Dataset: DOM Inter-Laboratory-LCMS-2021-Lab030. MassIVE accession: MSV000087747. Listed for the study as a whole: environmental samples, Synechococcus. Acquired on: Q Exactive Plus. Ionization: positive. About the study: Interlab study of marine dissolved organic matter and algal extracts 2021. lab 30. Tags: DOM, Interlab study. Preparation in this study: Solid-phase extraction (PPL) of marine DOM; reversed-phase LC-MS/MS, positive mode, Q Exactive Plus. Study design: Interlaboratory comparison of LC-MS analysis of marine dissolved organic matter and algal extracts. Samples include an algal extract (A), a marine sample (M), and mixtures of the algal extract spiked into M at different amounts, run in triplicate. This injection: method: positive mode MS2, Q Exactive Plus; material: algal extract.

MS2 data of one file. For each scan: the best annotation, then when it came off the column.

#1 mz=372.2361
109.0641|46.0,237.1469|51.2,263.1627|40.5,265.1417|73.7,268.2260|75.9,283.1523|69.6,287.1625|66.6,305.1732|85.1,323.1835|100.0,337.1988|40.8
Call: The ion is C19H34NO6+. It comes off at 8.1 min.
Peaks: 109.0641 C7H9O+; 237.1469 C14H21O3+; 263.1627 C16H23O3+; 268.2260 C16H30NO2+; 283.1523 C15H23O5+; 287.1625 C18H23O3+; 305.1732 C18H25O4+; 323.1835 C18H27O5+; 337.1988 C19H29O5+

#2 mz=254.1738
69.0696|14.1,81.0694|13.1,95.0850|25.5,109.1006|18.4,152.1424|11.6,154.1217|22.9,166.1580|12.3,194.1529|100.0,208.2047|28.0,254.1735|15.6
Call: The ion is C14H24NO3+. It comes off at 8.3 min.
Peaks: 69.0696 C5H9+; 81.0694 C6H9+; 95.0850 C7H11+; 109.1006 C8H13+; 152.1424 C10H18N+; 154.1217 C9H16NO+; 166.1580 C11H20N+; 194.1529 C12H20NO+; 254.1735 C14H24NO3+ precursor

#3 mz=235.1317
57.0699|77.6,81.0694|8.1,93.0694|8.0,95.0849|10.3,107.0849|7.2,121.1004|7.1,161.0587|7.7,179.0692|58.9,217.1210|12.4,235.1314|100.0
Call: The ion is C14H19O3+. It comes off at 8.8 min.
Peaks: 57.0699 C4H9+; 81.0694 C6H9+; 93.0694 C7H9+; 95.0849 C7H11+; 107.0849 C8H11+; 121.1004 C9H13+; 161.0587 C10H9O2+; 179.0692 C10H11O3+; 217.1210 C14H17O2+; 235.1314 C14H19O3+ precursor

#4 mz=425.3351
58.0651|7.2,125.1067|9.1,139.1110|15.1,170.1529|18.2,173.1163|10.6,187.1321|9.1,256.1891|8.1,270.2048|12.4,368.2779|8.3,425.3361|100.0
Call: C24H45N2O4+; most likely C24H44N2O4 as [M+H]+. No structure assigned. It comes off at 7.7 min.
Peaks: 58.0651 C3H8N+; 125.1067 C7H13N2+; 139.1110 C9H15O+; 170.1529 C10H20NO+; 173.1163 C9H17O3+; 187.1321 C10H19O3+; 256.1891 C14H26NO3+; 270.2048 C15H28NO3+; 368.2779 C21H38NO4+; 425.3361 C24H45N2O4+ precursor

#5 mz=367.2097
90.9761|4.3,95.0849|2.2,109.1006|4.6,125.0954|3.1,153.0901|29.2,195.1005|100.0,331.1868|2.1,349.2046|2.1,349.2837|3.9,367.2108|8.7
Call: The ion is C20H31O6+. It comes off at 7.9 min.
Peaks: 109.1006 C8H13+; 153.0901 C9H13O2+; 195.1005 C11H15O3+; 367.2108 C20H31O6+ precursor

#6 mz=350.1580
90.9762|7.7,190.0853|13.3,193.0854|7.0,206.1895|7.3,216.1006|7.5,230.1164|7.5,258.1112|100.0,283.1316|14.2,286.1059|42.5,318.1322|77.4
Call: C18H24NO6+; most likely C18H23NO6 as [M+H]+. No structure assigned. It comes off at 7.6 min.
Peaks: 190.0853 C11H12NO2+; 193.0854 C11H13O3+; 216.1006 C13H14NO2+; 230.1164 C14H16NO2+; 258.1112 C15H16NO3+; 286.1059 C16H16NO4+; 318.1322 C17H20NO5+

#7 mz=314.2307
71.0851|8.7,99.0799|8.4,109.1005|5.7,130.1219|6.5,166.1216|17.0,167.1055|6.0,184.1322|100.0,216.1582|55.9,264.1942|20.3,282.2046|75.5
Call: The ion is C17H32NO4+. It comes off at 8.7 min.
Peaks: 71.0851 C5H11+; 99.0799 C6H11O+; 109.1005 C8H13+; 130.1219 C7H16NO+; 166.1216 C10H16NO+; 167.1055 C10H15O2+; 184.1322 C10H18NO2+; 216.1582 C11H22NO3+; 264.1942 C16H26NO2+; 282.2046 C16H28NO3+

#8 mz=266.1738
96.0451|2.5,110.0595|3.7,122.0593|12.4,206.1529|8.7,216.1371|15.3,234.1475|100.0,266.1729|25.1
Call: The ion is C15H24NO3+. It comes off at 8.3 min.
Peaks: 122.0593 C7H8NO+; 206.1529 C13H20NO+; 216.1371 C14H18NO+; 234.1475 C14H20NO2+; 266.1729 C15H24NO3+ precursor

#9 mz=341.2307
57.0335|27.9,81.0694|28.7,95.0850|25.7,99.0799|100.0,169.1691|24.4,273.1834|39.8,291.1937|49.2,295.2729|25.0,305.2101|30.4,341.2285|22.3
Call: The ion is C19H33O5+. It comes off at 7.6 min.
Peaks: 57.0335 C3H5O+; 81.0694 C6H9+; 95.0850 C7H11+; 99.0799 C6H11O+; 273.1834 C18H25O2+; 291.1937 C18H27O3+; 305.2101 C19H29O3+; 341.2285 C19H33O5+ precursor

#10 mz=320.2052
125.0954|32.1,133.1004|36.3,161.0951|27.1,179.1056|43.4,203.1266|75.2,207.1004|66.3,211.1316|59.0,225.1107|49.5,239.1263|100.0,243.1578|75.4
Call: The ion is C15H30NO6+. It comes off at 8.2 min.
Peaks: 125.0954 C8H13O+; 133.1004 C10H13+; 161.0951 C11H13O+; 203.1266 C10H19O4+; 207.1004 C12H15O3+; 211.1316 C12H19O3+; 225.1107 C12H17O4+; 239.1263 C13H19O4+; 243.1578 C13H23O4+

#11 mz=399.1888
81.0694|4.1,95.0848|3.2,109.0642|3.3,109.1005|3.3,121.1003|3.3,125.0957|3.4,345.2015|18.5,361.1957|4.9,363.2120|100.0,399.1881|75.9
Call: C19H33ClNaO5+; most likely C19H33ClO5 as [M+Na]+. No structure assigned. Likely class: Fatty Acyls. It comes off at 8.7 min.
Peaks: 81.0694 C6H9+; 363.2120 C19H32NaO5+; 399.1881 C19H33ClNaO5+ precursor

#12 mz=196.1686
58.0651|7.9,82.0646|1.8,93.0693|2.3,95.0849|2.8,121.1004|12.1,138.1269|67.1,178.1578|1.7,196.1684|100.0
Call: The ion is C12H22NO+. It comes off at 7.8 min.
Peaks: 58.0651 C3H8N+; 95.0849 C7H11+; 121.1004 C9H13+; 138.1269 C9H16N+; 196.1684 C12H22NO+ precursor

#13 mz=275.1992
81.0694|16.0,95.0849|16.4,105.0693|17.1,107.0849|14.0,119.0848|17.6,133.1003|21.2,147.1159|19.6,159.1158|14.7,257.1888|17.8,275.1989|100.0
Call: The ion is C18H27O2+. Likely class: Fatty Acyls. It comes off at 8.7 min.
Peaks: 81.0694 C6H9+; 95.0849 C7H11+; 105.0693 C8H9+; 107.0849 C8H11+; 119.0848 C9H11+; 133.1003 C10H13+; 147.1159 C11H15+; 159.1158 C12H15+; 257.1888 C18H25O+; 275.1989 C18H27O2+ precursor

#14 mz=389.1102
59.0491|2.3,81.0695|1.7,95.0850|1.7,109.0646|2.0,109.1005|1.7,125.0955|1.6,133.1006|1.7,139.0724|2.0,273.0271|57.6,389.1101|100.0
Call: C18H23NaO6P+; most likely C18H23O6P as [M+Na]+. No structure assigned. Likely class: Organic phosphoric acids and derivatives. This ion alone may not settle the call. It comes off at 8.4 min.
Peaks: 59.0491 C3H7O+; 273.0271 C12H11NaO4P+; 389.1101 C18H23NaO6P+ precursor

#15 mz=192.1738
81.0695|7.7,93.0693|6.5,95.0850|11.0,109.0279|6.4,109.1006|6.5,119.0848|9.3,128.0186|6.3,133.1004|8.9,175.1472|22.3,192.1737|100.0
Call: The ion is C13H22N+. It comes off at 7.7 min.
Peaks: 81.0695 C6H9+; 93.0693 C7H9+; 95.0850 C7H11+; 109.1006 C8H13+; 119.0848 C9H11+; 133.1004 C10H13+; 175.1472 C13H19+; 192.1737 C13H22N+ precursor

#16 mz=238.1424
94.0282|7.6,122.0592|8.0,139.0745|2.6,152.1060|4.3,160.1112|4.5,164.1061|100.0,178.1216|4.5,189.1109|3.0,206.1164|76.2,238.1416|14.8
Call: C13H20NO3+; most likely C13H19NO3 as [M+H]+. No structure assigned. It comes off at 7.8 min.
Peaks: 94.0282 C5H4NO+; 122.0592 C7H8NO+; 152.1060 C9H14NO+; 160.1112 C11H14N+; 164.1061 C10H14NO+; 178.1216 C11H16NO+; 206.1164 C12H16NO2+; 238.1416 C13H20NO3+ precursor

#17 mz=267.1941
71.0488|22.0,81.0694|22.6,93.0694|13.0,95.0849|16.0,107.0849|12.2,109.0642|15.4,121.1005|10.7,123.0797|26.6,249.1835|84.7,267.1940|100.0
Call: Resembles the [M+H-2H2O]+ spectrum of FA 18:2;O3 (m/z 293.2111); the precursor differs by -C2H2. That gives C16H27O3+. The link is tentative. It comes off at 8.4 min.
Peaks: 71.0488 C4H7O+; 81.0694 C6H9+; 93.0694 C7H9+; 95.0849 C7H11+; 107.0849 C8H11+; 109.0642 C7H9O+; 121.1005 C9H13+; 123.0797 C8H11O+; 249.1835 C16H25O2+; 267.1940 C16H27O3+ precursor

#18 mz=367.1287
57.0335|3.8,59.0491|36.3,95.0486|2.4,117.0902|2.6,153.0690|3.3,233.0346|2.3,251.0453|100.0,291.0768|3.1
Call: C18H24O6P+; most likely C18H23O6P as [M+H]+. No structure assigned. Likely class: Organic phosphoric acids and derivatives. It comes off at 8.3 min.
Peaks: 59.0491 C3H7O+; 251.0453 C12H12O4P+

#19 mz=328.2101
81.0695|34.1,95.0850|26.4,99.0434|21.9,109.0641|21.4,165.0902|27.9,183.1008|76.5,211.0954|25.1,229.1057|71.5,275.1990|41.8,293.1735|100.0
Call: C17H30NO5+; most likely C17H26O5 as [M+NH4]+. No structure assigned. It comes off at 8.2 min.
Peaks: 81.0695 C6H9+; 95.0850 C7H11+; 99.0434 C5H7O2+; 109.0641 C7H9O+; 165.0902 C10H13O2+; 183.1008 C10H15O3+; 211.0954 C11H15O4+; 229.1057 C11H17O5+; 293.1735 C17H25O4+

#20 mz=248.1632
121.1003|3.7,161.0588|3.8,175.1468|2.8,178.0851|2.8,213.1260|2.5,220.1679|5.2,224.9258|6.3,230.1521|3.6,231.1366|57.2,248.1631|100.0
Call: The ion is C15H22NO2+. It comes off at 7.9 min.
Peaks: 121.1003 C9H13+; 161.0588 C10H9O2+; 175.1468 C13H19+; 178.0851 C10H12NO2+; 213.1260 C15H17O+; 220.1679 C14H22NO+; 230.1521 C15H20NO+; 231.1366 C15H19O2+; 248.1631 C15H22NO2+ precursor

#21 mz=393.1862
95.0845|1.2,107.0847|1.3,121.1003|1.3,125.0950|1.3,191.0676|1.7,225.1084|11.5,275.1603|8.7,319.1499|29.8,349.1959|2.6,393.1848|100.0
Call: C19H30NaO7+; most likely C19H30O7 as [M+Na]+. No structure assigned. It comes off at 8.1 min.
Peaks: 107.0847 C8H11+; 121.1003 C9H13+; 125.0950 C8H13O+; 191.0676 C9H12NaO3+; 225.1084 C10H18NaO4+; 275.1603 C15H24NaO3+; 319.1499 C16H24NaO5+; 349.1959 C18H30NaO5+; 393.1848 C19H30NaO7+ precursor

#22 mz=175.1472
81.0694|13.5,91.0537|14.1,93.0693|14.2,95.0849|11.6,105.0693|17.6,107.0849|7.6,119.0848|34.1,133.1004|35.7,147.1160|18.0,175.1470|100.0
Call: The ion is C13H19+. Possibly formed in the source. It comes off at 7.7 min.
Peaks: 81.0694 C6H9+; 91.0537 C7H7+; 93.0693 C7H9+; 95.0849 C7H11+; 105.0693 C8H9+; 107.0849 C8H11+; 119.0848 C9H11+; 133.1004 C10H13+; 147.1160 C11H15+; 175.1470 C13H19+ precursor

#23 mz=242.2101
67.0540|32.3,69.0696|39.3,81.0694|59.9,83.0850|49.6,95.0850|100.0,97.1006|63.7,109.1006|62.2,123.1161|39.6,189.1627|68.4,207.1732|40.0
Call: The ion is C14H28NO2+. It comes off at 8.5 min.
Peaks: 67.0540 C5H7+; 69.0696 C5H9+; 81.0694 C6H9+; 83.0850 C6H11+; 95.0850 C7H11+; 97.1006 C7H13+; 109.1006 C8H13+; 123.1161 C9H15+; 189.1627 C14H21+; 207.1732 C14H23O+

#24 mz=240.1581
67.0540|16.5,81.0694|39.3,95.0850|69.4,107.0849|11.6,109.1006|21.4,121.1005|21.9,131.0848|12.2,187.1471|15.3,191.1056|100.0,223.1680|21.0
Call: C13H22NO3+; most likely C13H18O3 as [M+NH4]+. No structure assigned. It comes off at 8.0 min.
Peaks: 67.0540 C5H7+; 81.0694 C6H9+; 95.0850 C7H11+; 107.0849 C8H11+; 109.1006 C8H13+; 121.1005 C9H13+; 131.0848 C10H11+; 191.1056 C12H15O2+

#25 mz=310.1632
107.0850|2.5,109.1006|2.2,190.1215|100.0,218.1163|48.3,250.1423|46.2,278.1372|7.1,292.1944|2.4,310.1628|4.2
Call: The ion is C16H24NO5+. It comes off at 8.3 min.
Peaks: 190.1215 C12H16NO+; 218.1163 C13H16NO2+; 250.1423 C14H20NO3+; 278.1372 C15H20NO4+; 310.1628 C16H24NO5+ precursor

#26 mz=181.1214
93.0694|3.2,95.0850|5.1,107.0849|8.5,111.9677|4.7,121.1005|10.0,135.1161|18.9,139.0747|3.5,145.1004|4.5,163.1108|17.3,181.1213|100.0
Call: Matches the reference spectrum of Dihydroactinidiolide. Formula C11H16O2, ion [M+H]+, structure CC1(C)CCCC2(C)OC(=O)C=C12. Belongs to Benzofurans. It comes off at 7.5 min.
Peaks: 93.0694 C7H9+; 95.0850 C7H11+; 107.0849 C8H11+; 121.1005 C9H13+; 135.1161 C10H15+; 139.0747 C8H11O2+; 145.1004 C11H13+; 163.1108 C11H15O+; 181.1213 C11H17O2+ precursor

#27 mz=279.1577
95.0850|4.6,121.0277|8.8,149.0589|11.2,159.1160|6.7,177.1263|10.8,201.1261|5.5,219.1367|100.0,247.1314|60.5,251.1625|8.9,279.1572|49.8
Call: The ion is C16H23O4+. It comes off at 8.4 min.
Peaks: 95.0850 C7H11+; 121.0277 C7H5O2+; 149.0589 C9H9O2+; 159.1160 C12H15+; 177.1263 C12H17O+; 201.1261 C14H17O+; 219.1367 C14H19O2+; 247.1314 C15H19O3+; 251.1625 C15H23O3+; 279.1572 C16H23O4+ precursor

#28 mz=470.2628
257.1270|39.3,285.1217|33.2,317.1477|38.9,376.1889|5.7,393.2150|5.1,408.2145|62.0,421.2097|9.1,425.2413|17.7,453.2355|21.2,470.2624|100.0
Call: The ion is C26H36N3O5+. It comes off at 8.4 min.
Peaks: 257.1270 C15H17N2O2+; 285.1217 C16H17N2O3+; 317.1477 C17H21N2O4+; 376.1889 C24H26NO3+; 393.2150 C24H29N2O3+; 408.2145 C25H30NO4+; 421.2097 C25H29N2O4+; 425.2413 C25H33N2O4+; 453.2355 C26H33N2O5+; 470.2624 C26H36N3O5+ precursor

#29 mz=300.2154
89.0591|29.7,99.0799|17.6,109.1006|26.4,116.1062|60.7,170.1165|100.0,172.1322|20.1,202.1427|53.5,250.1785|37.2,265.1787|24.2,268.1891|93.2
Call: The ion is C16H30NO4+. It comes off at 8.0 min.
Peaks: 99.0799 C6H11O+; 109.1006 C8H13+; 116.1062 C6H14NO+; 170.1165 C9H16NO2+; 172.1322 C9H18NO2+; 202.1427 C10H20NO3+; 250.1785 C15H24NO2+; 265.1787 C16H25O3+; 268.1891 C15H26NO3+

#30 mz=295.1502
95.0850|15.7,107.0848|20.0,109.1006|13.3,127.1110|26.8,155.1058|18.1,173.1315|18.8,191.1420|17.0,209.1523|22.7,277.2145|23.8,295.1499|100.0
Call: The ion is C14H24NaO5+. This ion alone may not settle the call. It comes off at 7.8 min.
Peaks: 95.0850 C7H11+; 107.0848 C8H11+; 109.1006 C8H13+; 127.1110 C8H15O+; 155.1058 C9H15O2+; 173.1315 C13H17+; 191.1420 C13H19O+; 209.1523 C13H21O2+; 295.1499 C14H24NaO5+ precursor

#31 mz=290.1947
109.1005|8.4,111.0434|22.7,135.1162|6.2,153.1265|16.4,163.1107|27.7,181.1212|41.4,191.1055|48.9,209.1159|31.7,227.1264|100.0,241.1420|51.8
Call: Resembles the [M+NH4]+ spectrum of 4-Oxododecanedioic acid (O=C(O)CCCCCCCC(=O)CCC(=O)O, m/z 262.1649); the precursor differs by +C2H4. Likely C14H24O5, observed as [M+NH4]+. The link is tentative. It comes off at 8.3 min.
Peaks: 109.1005 C8H13+; 111.0434 C6H7O2+; 135.1162 C10H15+; 153.1265 C10H17O+; 163.1107 C11H15O+; 181.1212 C11H17O2+; 191.1055 C12H15O2+; 209.1159 C12H17O3+; 227.1264 C12H19O4+

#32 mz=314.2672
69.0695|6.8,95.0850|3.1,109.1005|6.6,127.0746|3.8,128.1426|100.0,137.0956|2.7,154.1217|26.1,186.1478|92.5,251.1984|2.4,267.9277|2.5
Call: C18H36NO3+; most likely C18H35NO3 as [M+H]+. No structure assigned. It comes off at 8.1 min.
Peaks: 69.0695 C5H9+; 109.1005 C8H13+; 128.1426 C8H18N+; 154.1217 C9H16NO+; 186.1478 C10H20NO2+

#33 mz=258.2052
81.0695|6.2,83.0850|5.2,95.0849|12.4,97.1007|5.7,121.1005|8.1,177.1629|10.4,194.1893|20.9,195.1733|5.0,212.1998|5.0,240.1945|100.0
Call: C14H28NO3+; most likely C14H27NO3 as [M+H]+. No structure assigned. Likely class: Fatty Acyls. It comes off at 7.6 min.
Ranked candidates for C14H27NO3 [M+H]+: 14-amino-14-oxotetradecanoic acid, NC(=O)CCCCCCCCCCCCC(=O)O (in silico): 0.12; 14-amino-7-oxotetradecanoic acid, NCCCCCCCC(=O)CCCCCC(=O)O: 0.06; other: 0.82
Peaks: 81.0695 C6H9+; 83.0850 C6H11+; 95.0849 C7H11+; 97.1007 C7H13+; 121.1005 C9H13+; 177.1629 C13H21+; 194.1893 C13H24N+; 195.1733 C13H23O+; 212.1998 C13H26NO+; 240.1945 C14H26NO2+
